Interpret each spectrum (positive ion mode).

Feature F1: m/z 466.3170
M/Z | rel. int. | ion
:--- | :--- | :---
76.0396 | 389 | C2H6NO2+
81.0701 | 105 | C6H9+
85.0649 | 91 | 
93.0699 | 80 | C7H9+
95.0856 | 129 | C7H11+
105.0700 | 75 | C8H9+
107.0856 | 163 | C8H11+
109.1012 | 90 | C8H13+
119.0857 | 76 | C9H11+
121.1012 | 96 | C9H13+
125.0962 | 67 | 
126.0220 | 200 | 
133.1012 | 102 | C10H13+
135.1168 | 85 | C10H15+
145.1013 | 109 | C11H13+
147.1168 | 92 | C11H15+
157.1012 | 83 | C12H13+
158.0813 | 245 | C7H12NO3+
159.1169 | 133 | C12H15+
161.1324 | 85 | C12H17+
199.1481 | 136 | C15H19+
209.1327 | 282 | C16H17+
211.1484 | 101 | C16H19+
213.1638 | 207 | C16H21+
225.1641 | 66 | C17H21+
227.1442 | 218 | C16H19O+
227.1789 | 129 | C17H23+
241.1951 | 67 | C18H25+
319.2419 | 401 | C24H31+
320.2449 | 93 | 
337.2523 | 714 | C24H33O+
338.2559 | 193 | 
412.2847 | 1000 | C26H38NO3+
413.2885 | 320 | 
430.2965 | 196 | C26H40NO4+
431.3012 | 65 | 
-> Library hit: glycocholic acid; C26H43NO6; [M+H]+; CC(CCC(=O)NCC(=O)O)C1CCC2C3C(O)CC4CC(O)CCC4(C)C3CC(O)C12C. It comes off at 3.0 min.

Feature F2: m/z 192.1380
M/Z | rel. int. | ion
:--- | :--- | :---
93.0699 | 37 | 
100.0757 | 65 | C5H10NO+
105.0700 | 30 | 
107.0856 | 37 | 
109.0649 | 31 | 
119.0492 | 955 | C8H7O+
119.0855 | 34 | 
120.0525 | 88 | 
122.0965 | 54 | C8H12N+
133.1012 | 97 | C10H13+
135.1168 | 97 | C10H15+
147.1168 | 31 | 
174.1274 | 52 | C12H16N+
175.1479 | 67 | 
192.1382 | 1000 | C12H18NO+ precursor
-> Ion formula C12H18NO+; adduct and structure open. It comes off at 3.1 min.

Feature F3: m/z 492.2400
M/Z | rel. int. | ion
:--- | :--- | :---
55.0548 | 41 | C4H7+
59.0496 | 52 | C3H7O+
81.0699 | 53 | C6H9+
91.0543 | 94 | C7H7+
93.0700 | 64 | C7H9+
95.0492 | 131 | C6H7O+
95.0856 | 47 | C7H11+
97.0648 | 44 | C6H9O+
97.1013 | 39 | 
99.0441 | 45 | C5H7O2+
105.0699 | 108 | C8H9+
107.0856 | 58 | C8H11+
109.0650 | 42 | C7H9O+
109.1016 | 44 | C8H13+
117.0699 | 162 | C9H9+
119.0855 | 47 | C9H11+
121.0648 | 54 | C8H9O+
121.1014 | 55 | C9H13+
125.0961 | 99 | C8H13O+
129.0701 | 46 | C10H9+
131.0856 | 146 | C10H11+
133.1012 | 309 | C10H13+
135.0804 | 39 | 
142.0778 | 45 | 
147.1169 | 44 | C11H15+
157.1013 | 118 | C12H13+
175.1118 | 586 | C12H15O+
176.1153 | 76 | 
189.1118 | 50 | C9H17O4+
193.1222 | 69 | C12H17O2+
227.1274 | 80 | C12H19O4+
235.1329 | 1000 | C14H19O3+
236.1363 | 168 | 
245.1379 | 59 | C12H21O5+
295.1533 | 208 | C16H23O5+
355.1747 | 55 | C18H27O7+
-> Likely formula C22H34O11 ([M+NH4]+, ion C22H38NO11+). It comes off at 3.1 min.

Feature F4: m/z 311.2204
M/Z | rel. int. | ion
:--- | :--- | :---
55.0548 | 140 | C4H7+
67.0546 | 308 | C5H7+
71.0495 | 138 | C4H7O+
71.0858 | 562 | C5H11+
79.0544 | 150 | C6H7+
81.0701 | 321 | C6H9+
83.0494 | 133 | C5H7O+
83.0857 | 187 | C6H11+
85.0650 | 143 | C5H9O+
93.0699 | 278 | C7H9+
95.0492 | 166 | C6H7O+
95.0856 | 443 | C7H11+
97.0648 | 128 | C6H9O+
97.1012 | 189 | C7H13+
99.0805 | 538 | C6H11O+
105.0699 | 127 | C8H9+
107.0855 | 286 | C8H11+
109.1012 | 393 | C8H13+
119.0856 | 220 | C9H11+
121.1012 | 177 | C9H13+
123.0804 | 225 | C8H11O+
125.0961 | 300 | C8H13O+
133.1011 | 183 | C10H13+
137.0961 | 267 | C9H13O+
139.1117 | 464 | C9H15O+
149.0961 | 137 | C10H13O+
151.1118 | 422 | C10H15O+
155.1067 | 330 | 
159.1169 | 129 | C12H15+
163.1118 | 197 | C11H15O+
177.1275 | 210 | C12H17O+
275.1996 | 409 | 
293.1743 | 185 | 
293.2099 | 1000 | C18H29O3+
294.2130 | 222 | 
311.2192 | 217 | C18H31O4+ precursor
-> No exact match. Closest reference: FA 18:3;O ([M+H]+ 295.2268), shifted by +15.9949 (+O). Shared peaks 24, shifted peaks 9. That gives C18H30O4 ([M+H]+). The link is tentative. It comes off at 3.2 min.

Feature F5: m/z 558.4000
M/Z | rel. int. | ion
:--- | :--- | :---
59.0497 | 421 | C3H7O+
71.0495 | 236 | C4H7O+
81.0701 | 253 | C6H9+
83.0860 | 158 | C6H11+
85.0650 | 205 | C5H9O+
89.0599 | 695 | 
93.0699 | 227 | C7H9+
95.0493 | 200 | C6H7O+
95.0857 | 307 | C7H11+
97.0648 | 185 | C6H9O+
99.0441 | 280 | C5H7O2+
107.0856 | 403 | C8H11+
109.0649 | 259 | C7H9O+
109.1012 | 319 | C8H13+
121.1013 | 219 | C9H13+
123.0807 | 231 | C8H11O+
125.0963 | 569 | C8H13O+
127.0754 | 205 | C7H11O2+
127.1119 | 351 | C8H15O+
133.0861 | 446 | 
133.1012 | 196 | C10H13+
135.0805 | 160 | C9H11O+
135.1168 | 177 | C10H15+
137.0960 | 200 | C9H13O+
143.1067 | 565 | C8H15O2+
147.1168 | 157 | C11H15+
149.0961 | 191 | C10H13O+
151.1116 | 155 | C10H15O+
153.0911 | 263 | C9H13O2+
155.1067 | 278 | C9H15O2+
163.1120 | 239 | C11H15O+
165.0909 | 162 | C10H13O2+
177.1120 | 172 | 
197.1536 | 1000 | C12H21O2+
209.1533 | 306 | C13H21O2+
227.1634 | 164 | C13H23O3+
-> Likely formula C30H52O8 ([M+NH4]+, ion C30H56NO8+). It comes off at 3.2 min.

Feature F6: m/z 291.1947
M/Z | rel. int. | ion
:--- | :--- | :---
55.0548 | 137 | C4H7+
57.0704 | 355 | C4H9+
67.0546 | 251 | C5H7+
69.0702 | 145 | C5H9+
71.0859 | 385 | C5H11+
79.0544 | 198 | C6H7+
81.0701 | 338 | C6H9+
83.0856 | 139 | C6H11+
85.0649 | 411 | 
93.0700 | 250 | C7H9+
95.0493 | 202 | C6H7O+
95.0856 | 287 | C7H11+
99.0442 | 167 | 
99.0805 | 453 | C6H11O+
105.0700 | 137 | C8H9+
107.0491 | 196 | C7H7O+
107.0855 | 240 | C8H11+
109.0650 | 144 | C7H9O+
109.1013 | 164 | C8H13+
119.0855 | 173 | C9H11+
121.1012 | 198 | C9H13+
123.0804 | 140 | C8H11O+
131.0856 | 132 | C10H11+
133.1013 | 145 | C10H13+
135.0802 | 195 | 
137.0962 | 235 | C9H13O+
145.1010 | 164 | C11H13+
147.1169 | 152 | C11H15+
151.1116 | 157 | C10H15O+
163.1118 | 166 | C11H15O+
175.1117 | 193 | C12H15O+
193.1225 | 176 | 
207.1378 | 123 | 
245.1901 | 269 | 
273.1852 | 469 | C18H25O2+
291.1949 | 1000 | C18H27O3+ precursor
-> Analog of FA 18:3;O; mass difference -4.0313, -H4. 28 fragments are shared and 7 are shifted. Likely C18H26O3, observed as [M+H]+. Likely change: four fewer hydrogens (two more double bonds or rings). The scaffold is a hypothesis. It comes off at 3.4 min.

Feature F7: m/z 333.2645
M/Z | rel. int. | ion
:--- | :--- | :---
57.0704 | 522 | C4H9+
67.0546 | 602 | C5H7+
69.0702 | 343 | C5H9+
71.0859 | 308 | C5H11+
79.0544 | 158 | C6H7+
81.0701 | 1000 | C6H9+
83.0857 | 323 | C6H11+
85.0649 | 169 | C5H9O+
93.0700 | 322 | C7H9+
95.0856 | 892 | C7H11+
97.1013 | 275 | C7H13+
99.0805 | 179 | C6H11O+
105.0336 | 180 | C7H5O+
107.0855 | 323 | C8H11+
109.1012 | 651 | C8H13+
121.1012 | 448 | C9H13+
123.0804 | 352 | C8H11O+
123.1169 | 298 | C9H15+
125.0961 | 477 | C8H13O+
127.1118 | 293 | C8H15O+
133.1013 | 185 | C10H13+
135.1168 | 317 | C10H15+
139.1117 | 191 | C9H15O+
141.0910 | 197 | C8H13O2+
141.1274 | 187 | C9H17O+
149.0599 | 989 | 
150.0631 | 218 | 
155.1068 | 206 | C9H15O2+
173.1177 | 383 | C9H17O3+
175.0967 | 226 | C8H15O4+
187.0966 | 299 | 
187.1328 | 199 | C10H19O3+
261.2206 | 192 | C18H29O+
279.1951 | 269 | 
279.2309 | 887 | C18H31O2+
280.2343 | 232 | 
-> Ion formula C18H37O5+; adduct and structure open. Likely class: Fatty Acyls. It comes off at 3.4 min.

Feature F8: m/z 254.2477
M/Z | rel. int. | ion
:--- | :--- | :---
55.0548 | 83 | C4H7+
56.0500 | 99 | C3H6N+
57.0704 | 90 | C4H9+
67.0546 | 120 | C5H7+
69.0703 | 162 | C5H9+
71.0495 | 75 | C4H7O+
71.0859 | 156 | C5H11+
79.0545 | 59 | C6H7+
81.0701 | 215 | C6H9+
83.0857 | 106 | C6H11+
85.0650 | 52 | C5H9O+
87.0442 | 143 | 
93.0699 | 133 | C7H9+
95.0856 | 218 | C7H11+
97.0648 | 62 | C6H9O+
97.1013 | 81 | C7H13+
99.0805 | 170 | C6H11O+
105.0699 | 45 | C8H9+
107.0856 | 114 | C8H11+
109.0648 | 46 | C7H9O+
109.1013 | 110 | C8H13+
111.0806 | 60 | C7H11O+
119.0856 | 57 | C9H11+
121.1012 | 122 | C9H13+
123.0805 | 66 | C8H11O+
125.0961 | 76 | C8H13O+
127.1118 | 80 | C8H15O+
133.1012 | 74 | C10H13+
135.1168 | 62 | C10H15+
151.1119 | 84 | 
155.1066 | 54 | 
195.1743 | 54 | C13H23O+
224.2375 | 139 | C15H30N+
236.2375 | 105 | C16H30N+
237.1851 | 64 | 
254.2478 | 1000 | C16H32NO+ precursor
-> Ion formula C16H32NO+; adduct and structure open. It comes off at 3.5 min.

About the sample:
Organism or sample type: Homo sapiens
Instrument: Q Exactive
Method: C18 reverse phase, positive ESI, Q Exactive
Extract: ethanol-water (9:1)
Time: day 2
